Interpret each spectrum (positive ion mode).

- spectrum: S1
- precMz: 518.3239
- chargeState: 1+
184.0731, Intensität 100 C5H15NO4P+;
104.1068, Intensität 48 C5H14NO+;
86.0967, Intensität 12 C5H12N+;
183.1682, Intensität 3;
186.1866, Intensität 3;
327.2003, Intensität 3;
60.0812, Intensität 3;
72.0710, Intensität 3
Result: Level 3: LPC 18:3 | C26H48NO7P | [M+H]+. The chain is known only by its carbons and double bonds. Retention 5.0 min.

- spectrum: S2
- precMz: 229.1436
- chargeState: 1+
109.1011, Intensität 100 C8H13+;
67.0545, Intensität 60 C5H7+;
229.1432, Intensität 31 C12H21O4+ precursor;
173.1173, Intensität 21 C9H17O3+ loss of C3H4O;
57.0340, Intensität 13 C3H5O+;
155.1068, Intensität 10 C9H15O2+ loss of C3H6O2;
119.0856, Intensität 7 C9H11+;
83.0857, Intensität 7 C6H11+;
95.0856, Intensität 6 C7H11+;
81.0699, Intensität 4 C6H9+;
59.0496, Intensität 3;
137.0964, Intensität 3;
71.0493, Intensität 2
Result: Likely formula C12H20O4 ([M+H]+, ion C12H21O4+). Retention 4.1 min.

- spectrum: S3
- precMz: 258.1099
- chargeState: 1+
104.1069, Intensität 100 C5H14NO+;
258.1098, Intensität 13 C8H21NO6P+ precursor;
124.9997, Intensität 10 C2H6O4P+;
184.0732, Intensität 7 C5H15NO4P+ loss of C3H6O2;
86.0965, Intensität 7 C5H12N+;
140.0681, Intensität 4;
105.1101, Intensität 3;
60.0812, Intensität 3 C3H10N+
Result: Glycero-3-phosphocholine, C8H21NO6P, [M]+, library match (level 2). SMILES C[N+](C)(C)CCOP(=O)(O)OCC(O)CO. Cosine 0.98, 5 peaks. Retention 0.3 min.

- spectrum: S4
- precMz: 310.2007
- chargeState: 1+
85.0285, Intensität 100 C4H5O2+;
310.2010, Intensität 33 C17H28NO4+ precursor;
121.1011, Intensität 10 C9H13+;
156.0113, Intensität 8;
156.0770, Intensität 7;
93.0699, Intensität 7 C7H9+;
108.0442, Intensität 5 C6H6NO+;
134.1060, Intensität 5;
79.0368, Intensität 4;
112.8888, Intensität 4;
119.1621, Intensität 4
Result: Composition C17H28NO4+; not identified further. Retention 3.9 min.

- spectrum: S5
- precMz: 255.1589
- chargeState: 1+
195.1378, Intensität 100 C12H19O2+ loss of C2H4O2;
109.1013, Intensität 19 C8H13+;
149.1324, Intensität 15 C11H17+;
139.0752, Intensität 14 C8H11O2+;
137.0963, Intensität 10 C9H13O+;
151.1484, Intensität 10 C11H19+;
57.0704, Intensität 9 C4H9+;
167.1430, Intensität 9 C11H19O+ loss of C3H4O3;
255.1595, Intensität 8 C14H23O4+ precursor;
95.0855, Intensität 6 C7H11+;
231.8994, Intensität 6;
125.0960, Intensität 5 C8H13O+;
191.1428, Intensität 4 C13H19O+ loss of CH2O2 + H2O;
193.1585, Intensität 3
Result: Likely formula C14H22O4 ([M+H]+, ion C14H23O4+). Retention 4.8 min.

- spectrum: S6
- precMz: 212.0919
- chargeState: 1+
212.0917, Intensität 100 C10H14NO4+ precursor;
124.0756, Intensität 28 C7H10NO+ loss of C3H4O3;
152.0706, Intensität 22 C8H10NO2+ loss of C2H4O2;
194.0804, Intensität 5 C10H12NO3+ loss of H2O;
162.0554, Intensität 5 C9H8NO2+ loss of CH6O2;
138.0547, Intensität 4 C7H8NO2+ loss of C3H6O2;
166.0861, Intensität 4 C9H12NO2+ loss of CH2O2;
95.0492, Intensität 3 C6H7O+;
63.9665, Intensität 3
Result: Likely formula C10H13NO4 ([M+H]+, ion C10H14NO4+). Retention 2.8 min.

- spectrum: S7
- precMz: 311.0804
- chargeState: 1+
311.0803, Intensität 100 C12H15N4O4S+ precursor;
156.0768, Intensität 91 C6H10N3O2+;
156.0113, Intensität 70 C6H6NO2S+;
108.0443, Intensität 40 C6H6NO+;
245.1031, Intensität 17 C12H13N4O2+ loss of H2O2S;
218.0230, Intensität 13 C6H8N3O4S+ loss of C6H7N;
68.0498, Intensität 7;
92.0494, Intensität 6 C6H6N+;
155.0688, Intensität 6;
154.0610, Intensität 4 C6H8N3O2+;
173.0583, Intensität 3;
236.0335, Intensität 3;
157.0807, Intensität 3;
230.0792, Intensität 3
Result: [M+H]+, C12H14N4O4S, COc1cc(NS(=O)(=O)c2ccc(N)cc2)nc(OC)n1, Sulfadimethoxine [level 2] Alternative with the same formula: Sulfadoxine (COc1ncnc(NS(=O)(=O)c2ccc(N)cc2)c1OC). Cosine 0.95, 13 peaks. Retention 3.6 min.

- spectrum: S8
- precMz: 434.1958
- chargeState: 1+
159.0838, Intensität 100 C8H15OS+;
287.1422, Intensität 59 C13H23N2O3S+;
179.0483, Intensität 36;
76.0218, Intensität 32 C2H6NS+;
162.0218, Intensität 28 C5H8NO3S+;
127.1118, Intensität 21 C8H15O+;
202.1261, Intensität 19 C10H20NOS+;
359.1642, Intensität 9 C16H27N2O5S+ loss of C2H5NO2;
99.0805, Intensität 9 C6H11O+;
233.0591, Intensität 8;
84.0444, Intensität 7 C4H6NO+;
184.1159, Intensität 6 C10H18NS+;
116.0161, Intensität 4;
126.1275, Intensität 4
Result: Likely formula C18H31N3O7S ([M+H]+, ion C18H32N3O7S+). Retention 3.3 min.
Candidates for C18H31N3O7S [M+H]+, with the chance of each: 0.21 CCCCCC(=O)CCSCC(NC(=O)CCC(N)C(=O)O)C(=O)NCC(=O)O (in silico); 0.79 not listed

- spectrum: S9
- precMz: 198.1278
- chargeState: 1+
91.0543, Intensität 100 C7H7+;
74.0969, Intensität 16;
198.1282, Intensität 13 C14H16N+ precursor;
174.9854, Intensität 6;
181.1021, Intensität 6 C14H13+ loss of NH3;
100.0760, Intensität 5;
125.0029, Intensität 4;
115.9643, Intensität 4;
70.0567, Intensität 3;
111.9012, Intensität 3;
138.9313, Intensität 3;
58.9070, Intensität 2
Result: Composition C14H16N+; not identified further. Retention 2.8 min.

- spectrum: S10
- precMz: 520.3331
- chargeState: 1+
89.0597, Intensität 100 C4H9O2+ (piece *CCOCCO);
133.0861, Intensität 53 C6H13O3+ (piece *CCOCCOCCO);
177.1128, Intensität 11 C8H17O4+ (piece *CCOCCOCCOCCO);
125.0666, Intensität 7;
355.9031, Intensität 7;
70.0656, Intensität 7;
130.9276, Intensität 6;
119.0039, Intensität 6;
87.0439, Intensität 6 C4H7O2+;
74.9631, Intensität 6;
94.0615, Intensität 5;
100.1079, Intensität 5;
77.9915, Intensität 5
Result: [M+NH4]+ of C22H46O12: undecaethylene glycol, OCCOCCOCCOCCOCCOCCOCCOCCOCCOCCOCCO. Class: Organooxygen compounds. Retention 2.9 min.
Candidates for C22H46O12 [M+NH4]+, with the chance of each: 0.93 undecaethylene glycol, OCCOCCOCCOCCOCCOCCOCCOCCOCCOCCOCCO; 0.07 not listed

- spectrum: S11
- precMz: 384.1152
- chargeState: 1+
252.0725, Intensität 100 C9H10N5O4+ (piece *n1cnc2c(NC(CC(=O)O)C(=O)O)ncnc21);
162.0771, Intensität 13 C7H8N5+;
136.0619, Intensität 12 C5H6N5+ protonated adenine;
384.1148, Intensität 10 C14H18N5O8+ precursor;
234.0623, Intensität 10 C9H8N5O3+;
206.0673, Intensität 8 C8H8N5O2+;
192.0510, Intensität 7;
188.0564, Intensität 6 C8H6N5O+;
253.0756, Intensität 5
Result: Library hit: S-N6-succinyladenosine; C14H17N5O8; [M+H]+; O=C(O)CC(Nc1ncnc2c1ncn2C1OC(CO)C(O)C1O)C(=O)O. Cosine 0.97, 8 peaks. Retention 0.6 min.

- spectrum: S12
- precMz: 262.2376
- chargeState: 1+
262.2372, Intensität 100 C14H32NO3+ precursor;
214.2164, Intensität 50 C13H28NO+ loss of CH4O2;
74.0603, Intensität 13 C3H8NO+;
88.0756, Intensität 6 C4H10NO+;
122.0810, Intensität 5 C4H12NO3+;
64.8828, Intensität 3;
58.0656, Intensität 2 C3H8N+
Result: Composition C14H32NO3+; not identified further. Retention 4.4 min.

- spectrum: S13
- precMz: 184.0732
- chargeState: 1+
184.0732, Intensität 100 C5H15NO4P+ precursor;
86.0965, Intensität 61 C5H12N+ loss of H3PO4;
124.9997, Intensität 43 C2H6O4P+ loss of C3H9N;
60.0812, Intensität 12 C3H10N+ protonated trimethylamine;
98.9841, Intensität 3 H4O4P+ loss of C5H11N;
71.0732, Intensität 2;
87.0997, Intensität 2;
104.1069, Intensität 2 C5H14NO+ choline
Result: Level 2: Phosphocholine | C5H15NO4P | [M]+ | C[N+](C)(C)CCOP(=O)(O)O. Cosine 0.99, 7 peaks. Retention 0.3 min.

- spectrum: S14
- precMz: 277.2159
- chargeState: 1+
277.2158, Intensität 100 C18H29O2+ precursor;
93.0699, Intensität 42 C7H9+;
81.0699, Intensität 30 C6H9+;
135.1167, Intensität 28 C10H15+;
67.0545, Intensität 27 C5H7+;
95.0853, Intensität 26 C7H11+;
121.1010, Intensität 24 C9H13+;
107.0854, Intensität 23 C8H11+;
147.1162, Intensität 18 C11H15+;
79.0544, Intensität 17 C6H7+;
69.0701, Intensität 17 C5H9+;
91.0543, Intensität 10 C7H7+;
149.1322, Intensität 9 C11H17+;
133.1007, Intensität 9 C10H13+
Result: Composition C18H29O2+; not identified further. Retention 4.4 min.

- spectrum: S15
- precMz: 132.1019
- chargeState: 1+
90.0549, Intensität 100 C3H8NO2+ loss of C3H6;
86.0965, Intensität 51 C5H12N+ loss of CH2O2;
72.9374, Intensität 25;
113.9636, Intensität 13;
90.9476, Intensität 8;
90.9032, Intensität 7;
87.0553, Intensität 3;
87.0264, Intensität 2;
91.0581, Intensität 2;
114.0661, Intensität 2
Result: Likely formula C6H13NO2 ([M+H]+, ion C6H14NO2+). Retention 0.4 min.
Candidates for C6H13NO2 [M+H]+, with the chance of each: 0.26 2-(propan-2-ylamino)propanoic acid, CC(C)NC(C)C(=O)O; 0.07 Leucine, CC(C)CC(N)C(=O)O; 0.67 not listed

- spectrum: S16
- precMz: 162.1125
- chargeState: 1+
162.1124, Intensität 100 C7H16NO3+ precursor;
103.0389, Intensität 32 C4H7O3+ loss of C3H9N;
60.0812, Intensität 22 C3H10N+;
102.0913, Intensität 8 C5H12NO+ loss of C2H4O2;
85.0285, Intensität 7 C4H5O2+ loss of C3H11NO;
104.0424, Intensität 1
Result: Composition C7H16NO3+; not identified further. Retention 0.3 min.

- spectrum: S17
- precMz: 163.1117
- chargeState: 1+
107.0491, Intensität 100 C7H7O+ loss of C4H8;
135.0801, Intensität 48 C9H11O+ loss of C2H4;
163.1115, Intensität 38 C11H15O+ precursor;
105.0335, Intensität 30 C7H5O+ loss of C4H10;
113.9637, Intensität 30;
121.9566, Intensität 19;
140.0298, Intensität 14;
139.9820, Intensität 13;
100.0243, Intensität 10;
140.9722, Intensität 5;
91.0543, Intensität 4 C7H7+ loss of C4H8O;
131.9744, Intensität 4;
80.9303, Intensität 3;
72.9372, Intensität 3
Result: Composition C11H15O+; not identified further. Retention 4.4 min.

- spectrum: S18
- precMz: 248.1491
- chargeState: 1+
85.0285, Intensität 100 C4H5O2+;
248.1491, Intensität 57 C11H22NO5+ precursor;
103.0389, Intensität 17 C4H7O3+;
189.0756, Intensität 15 C8H13O5+ loss of C3H9N;
60.0812, Intensität 12 C3H10N+;
87.0440, Intensität 6;
150.0551, Intensität 5;
145.0491, Intensität 4;
144.1019, Intensität 3 C7H14NO2+
Result: CAR 4:0;O, C11H21NO5, [M+H]+ (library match). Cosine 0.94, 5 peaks. Retention 0.3 min.

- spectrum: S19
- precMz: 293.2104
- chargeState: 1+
293.2116, Intensität 100 C18H29O3+ precursor;
151.1116, Intensität 60 C10H15O+;
95.0494, Intensität 31 C6H7O+;
275.2017, Intensität 18;
177.1281, Intensität 15 C12H17O+;
163.1122, Intensität 12 C11H15O+;
226.8948, Intensität 12;
95.0855, Intensität 11 C7H11+;
133.1019, Intensität 10 C10H13+;
81.0704, Intensität 9 C6H9+;
93.0701, Intensität 9 C7H9+;
223.1333, Intensität 8 C13H19O3+ loss of C5H10;
83.0859, Intensität 8 C6H11+;
145.1027, Intensität 8
Result: Composition C18H29O3+; not identified further. Retention 4.7 min.

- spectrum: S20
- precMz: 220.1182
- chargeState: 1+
90.0549, Intensität 100 C3H8NO2+;
202.1070, Intensität 39 C9H16NO4+ loss of H2O;
220.1182, Intensität 35 C9H18NO5+ precursor;
175.0867, Intensität 29;
184.0964, Intensität 22 C9H14NO3+ loss of 2 H2O;
116.0343, Intensität 18 C4H6NO3+ (piece *C(=O)NCCC(=O)O);
103.0754, Intensität 13 C5H11O2+ (piece *C(O)C(C)(C)CO);
158.0601, Intensität 11;
85.0648, Intensität 10 C5H9O+;
98.0236, Intensität 10 C4H4NO2+;
72.0445, Intensität 10 C3H6NO+;
142.0866, Intensität 9 C7H12NO2+ loss of C2H6O3;
124.0758, Intensität 8 C7H10NO+ loss of C2H8O4;
166.0858, Intensität 3 C9H12NO2+ loss of 3 H2O
Result: Level 2: pantothenic acid | C9H17NO5 | [M+H]+ | CC(C)(CO)C(O)C(=O)NCCC(=O)O. Retention 0.5 min.

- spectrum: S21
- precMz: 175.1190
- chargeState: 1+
70.0654, Intensität 100 C4H8N+;
175.1189, Intensität 71 C6H15N4O2+ precursor;
60.0560, Intensität 68;
116.0705, Intensität 63 C5H10NO2+ (piece *CCCC(N)C(=O)O);
130.0974, Intensität 25 C5H12N3O+ loss of CH3NO;
158.0923, Intensität 21 C6H12N3O2+ loss of NH3;
112.0868, Intensität 8 C5H10N3+ loss of CH5NO2;
72.0810, Intensität 6 C4H10N+;
157.1083, Intensität 4 C6H13N4O+ loss of H2O;
71.0687, Intensität 2;
115.0864, Intensität 2 C5H11N2O+ loss of CH4N2O
Result: Arginine, C6H14N4O2, [M+H]+, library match (level 2). SMILES N=C(N)NCCCC(N)C(=O)O. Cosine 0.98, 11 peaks. Retention 0.2 min.

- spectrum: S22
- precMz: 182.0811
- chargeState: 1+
136.0756, Intensität 100 C8H10NO+ loss of CH2O2;
165.0546, Intensität 37 C9H9O3+ loss of NH3;
123.0439, Intensität 37 C7H7O2+ loss of C2H5NO;
119.0491, Intensität 25 C8H7O+ loss of CH5NO2;
147.0439, Intensität 21 C9H7O2+ loss of H2O + NH3;
91.0541, Intensität 8 C7H7+ loss of C2H5NO3;
159.0131, Intensität 5;
137.0794, Intensität 4;
95.0492, Intensität 4 C6H7O+ loss of C3H5NO2;
182.0811, Intensität 4 C9H12NO3+ precursor;
166.0579, Intensität 2;
113.9637, Intensität 2
Result: Tyrosine, C9H11NO3, [M+H]+, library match (level 2). SMILES NC(Cc1ccc(O)cc1)C(=O)O. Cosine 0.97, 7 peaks. Retention 0.4 min.

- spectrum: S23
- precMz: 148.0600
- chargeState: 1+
84.0445, Intensität 100 C4H6NO+ loss of CH2O2 + H2O;
130.0498, Intensität 30 C5H8NO3+ loss of H2O;
102.0549, Intensität 26 C4H8NO2+ loss of CH2O2;
84.0809, Intensität 17;
130.0288, Intensität 7;
130.0862, Intensität 5;
130.9664, Intensität 4;
148.0602, Intensität 4 C5H10NO4+ precursor;
89.9399, Intensität 4;
119.0493, Intensität 3;
56.0500, Intensität 3 C3H6N+ loss of C2H4O4;
85.0478, Intensität 3;
107.9502, Intensität 3;
85.0107, Intensität 3
Result: [M+H]+ of C5H9NO4. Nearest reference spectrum glutamic acid, NC(CCC(=O)O)C(=O)O; the fit is partial, so an isomer is as likely. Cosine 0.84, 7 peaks. Retention 0.3 min.

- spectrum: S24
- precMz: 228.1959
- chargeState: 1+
109.1011, Intensität 100 C8H13+;
67.0544, Intensität 43 C5H7+;
175.1483, Intensität 28 C13H19+ loss of 2 H2O + NH3;
95.0857, Intensität 15 C7H11+;
155.1069, Intensität 10 C9H15O2+ loss of C4H11N;
81.0699, Intensität 9 C6H9+;
83.0857, Intensität 8 C6H11+;
119.0859, Intensität 7 C9H11+;
113.1434, Intensität 6
Result: Composition C13H26NO2+; not identified further. Retention 4.7 min.

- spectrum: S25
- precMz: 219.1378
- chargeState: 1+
219.1381, Intensität 100 C14H19O2+ precursor;
173.1330, Intensität 11 C13H17+ loss of CH2O2;
163.0763, Intensität 11 C10H11O2+ loss of C4H8;
155.9335, Intensität 4;
201.1266, Intensität 3 C14H17O+ loss of H2O;
109.0655, Intensität 3 C7H9O+;
148.0661, Intensität 3;
93.0700, Intensität 3 C7H9+;
105.0698, Intensität 3 C8H9+;
95.1022, Intensität 3;
103.9357, Intensität 3;
57.0704, Intensität 3 C4H9+;
112.9527, Intensität 3
Result: Composition C14H19O2+; not identified further. Retention 5.0 min.
Candidates for C14H18O2 [M+H]+, with the chance of each: 0.08 4-oxatetracyclo[6.6.1.01,10.02,6]pentadec-2(6)-en-5-one, O=C1OCC2=C1CC1CC3CCCCC23C1; 0.06 5-(4-methylpent-3-enyl)-4,7-dihydro-3H-2-benzofuran-1-one, CC(C)=CCCC1=CCC2=C(COC2=O)C1; 0.86 not listed

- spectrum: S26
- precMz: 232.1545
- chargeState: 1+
85.0285, Intensität 100 C4H5O2+;
232.1542, Intensität 32 C11H22NO4+ precursor;
173.0807, Intensität 17 C8H13O4+ loss of C3H9N;
60.0812, Intensität 8 C3H10N+;
182.0814, Intensität 2
Result: [M+H]+ of CAR 4:0, C11H21NO4 (rule-based lipid annotation). Retention 0.5 min.

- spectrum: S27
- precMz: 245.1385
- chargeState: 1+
125.0960, Intensität 100 C8H13O+;
97.1012, Intensität 82 C7H13+;
189.1118, Intensität 53 C9H17O4+ loss of C3H4O;
245.1380, Intensität 51 C12H21O5+ precursor;
55.0548, Intensität 25 C4H7+;
83.0857, Intensität 25 C6H11+;
107.0855, Intensität 11 C8H11+;
171.1012, Intensität 8 C9H15O3+ loss of C3H6O2;
79.0543, Intensität 8 C6H7+;
57.0340, Intensität 6 C3H5O+;
168.0667, Intensität 6;
67.0546, Intensität 6 C5H7+
Result: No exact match. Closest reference: Diethyl 2-methyl-3-oxosuccinate, CCOC(=O)C(=O)C(C)C(=O)OCC ([M+H]+ 203.0914), shifted by +42.0470 (+C3H6). 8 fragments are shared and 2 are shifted. So [M+H]+ of C12H20O5. The formula is firmer than the structure. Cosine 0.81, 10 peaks. Retention 3.0 min.

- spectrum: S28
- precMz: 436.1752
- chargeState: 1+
76.0218, Intensität 100 C2H6NS+;
289.1219, Intensität 66 C12H21N2O4S+;
179.0484, Intensität 57;
162.0216, Intensität 47 C5H8NO3S+;
204.1051, Intensität 45 C9H18NO2S+;
186.0953, Intensität 21 C9H16NOS+;
116.0166, Intensität 14 C4H6NOS+;
144.0117, Intensität 8 C5H6NO2S+;
140.1073, Intensität 7 C8H14NO+;
143.0271, Intensität 7 C5H7N2OS+;
84.0447, Intensität 6 C4H6NO+;
290.1238, Intensität 5;
170.0267, Intensität 5 C7H8NO2S+;
433.8481, Intensität 5
Result: Likely formula C17H29N3O8S ([M+H]+, ion C17H30N3O8S+). Retention 2.9 min.
Candidates for C17H29N3O8S [M+H]+, with the chance of each: 0.30 CCCC(O)C(CC=O)SCC(NC(=O)CCC(N)C(=O)O)C(=O)NCC(=O)O; 0.03 CCCCCC(O)C(=O)NC(CCC(=O)NC(CS)C(=O)NCC(=O)O)C(=O)O (in silico); 0.67 not listed

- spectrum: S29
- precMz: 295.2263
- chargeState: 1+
295.2267, Intensität 100 C18H31O3+ precursor;
277.2165, Intensität 95 C18H29O2+ loss of H2O;
81.0700, Intensität 73 C6H9+;
67.0545, Intensität 58 C5H7+;
111.0803, Intensität 51 C7H11O+;
95.0855, Intensität 48 C7H11+;
123.0803, Intensität 44 C8H11O+;
93.0701, Intensität 43 C7H9+;
109.1013, Intensität 39 C8H13+;
69.0702, Intensität 36 C5H9+;
137.0960, Intensität 35 C9H13O+;
107.0854, Intensität 35 C8H11+;
151.1118, Intensität 33 C10H15O+;
121.1011, Intensität 33 C9H13+
Result: Composition C18H31O3+; not identified further. Retention 4.4 min.

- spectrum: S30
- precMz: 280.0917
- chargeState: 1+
221.0186, Intensität 100 C5H11NaO6P+ (piece *CCOP(=O)([O-])OCC(O)CO);
104.1069, Intensität 75 C5H14NO+ choline;
280.0917, Intensität 34 C8H20NNaO6P+ precursor;
86.0965, Intensität 15 C5H12N+;
199.9900, Intensität 3;
181.9790, Intensität 3;
222.0220, Intensität 2
Result: [M+Na]+ of C8H20NO6P: Glycero-3-phosphocholine, C[N+](C)(C)CCOP(=O)([O-])OCC(O)CO. Retention 0.3 min.
Candidates for C8H20NO6P [M+Na]+, with the chance of each: 0.98 Glycero-3-phosphocholine, C[N+](C)(C)CCOP(=O)([O-])OCC(O)CO; 0.02 not listed

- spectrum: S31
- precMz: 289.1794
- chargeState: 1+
289.1796, Intensität 100 C18H25O3+ precursor;
159.0806, Intensität 23 C11H11O+;
57.0341, Intensität 13 C3H5O+;
237.9087, Intensität 12;
81.0700, Intensität 12 C6H9+;
135.0809, Intensität 11 C9H11O+;
119.0857, Intensität 9 C9H11+;
84.9596, Intensität 8;
171.1173, Intensität 8 C13H15+;
79.0544, Intensität 7 C6H7+;
133.1010, Intensität 7 C10H13+;
163.0757, Intensität 7 C10H11O2+;
107.0858, Intensität 6 C8H11+;
131.0854, Intensität 6 C10H11+
Result: Composition C18H25O3+; not identified further. Retention 4.9 min.
Candidates for C18H24O3 [M+H]+, with the chance of each: 0.07 Hynapene B, CC1=C(C=CC=CC(=O)O)C2C(C)CC(C)CC2CC1=O; 0.03 CC1=CC2(O)C(=CC1=O)C13CCCC(C)(C)C1CC2OC3; 0.90 not listed

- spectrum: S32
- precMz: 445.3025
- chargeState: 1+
233.1496, Intensität 100 C10H21N2O4+;
74.0603, Intensität 77 C3H8NO+;
185.1649, Intensität 68 C10H21N2O+;
86.0964, Intensität 65 C5H12N+;
72.0810, Intensität 49 C4H10N+;
213.1595, Intensität 42 C11H21N2O2+;
132.1019, Intensität 23 C6H14NO2+;
314.2072, Intensität 11 C15H28N3O4+;
187.1440, Intensität 10 C9H19N2O2+;
427.2899, Intensität 9;
215.1397, Intensität 8 C10H19N2O3+;
234.1529, Intensität 7;
243.1338, Intensität 7 C11H19N2O4+;
201.1241, Intensität 6 C9H17N2O3+
Result: Likely formula C21H40N4O6 ([M+H]+, ion C21H41N4O6+). Retention 3.0 min.

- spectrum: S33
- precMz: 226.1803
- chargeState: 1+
180.1746, Intensität 100 C12H22N+ loss of CH2O2;
226.1802, Intensität 99 C13H24NO2+ precursor;
163.1481, Intensität 42 C12H19+ loss of CH5NO2;
81.0700, Intensität 36 C6H9+;
83.0856, Intensität 35 C6H11+;
95.0855, Intensität 28 C7H11+;
107.0854, Intensität 23 C8H11+;
97.1012, Intensität 22 C7H13+;
121.1011, Intensität 20 C9H13+;
93.0699, Intensität 16 C7H9+;
69.0702, Intensität 14 C5H9+;
181.1586, Intensität 13 C12H21O+ loss of CH3NO;
67.0546, Intensität 13 C5H7+;
198.1850, Intensität 12
Result: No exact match. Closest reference: FA 13:1;O2 ([M+H-H2O]+ 227.1642), shifted by -0.9840 (+HN -O). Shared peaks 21, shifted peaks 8. That gives C13H24NO2+. Most simply O replaced by NH (such as acid to amide), position undetermined. Treat the relationship as a lead only. Retention 4.3 min.

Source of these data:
Organism or sample type: Mus musculus
Acquired on: Q Exactive
Extract: methanol-water (1:1)
Method: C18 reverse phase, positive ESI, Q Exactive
Sex: female
Material: ovary
Data set: ABX 3D Mouse Plates 17-21
Keywords: Antibiotics, mouse models
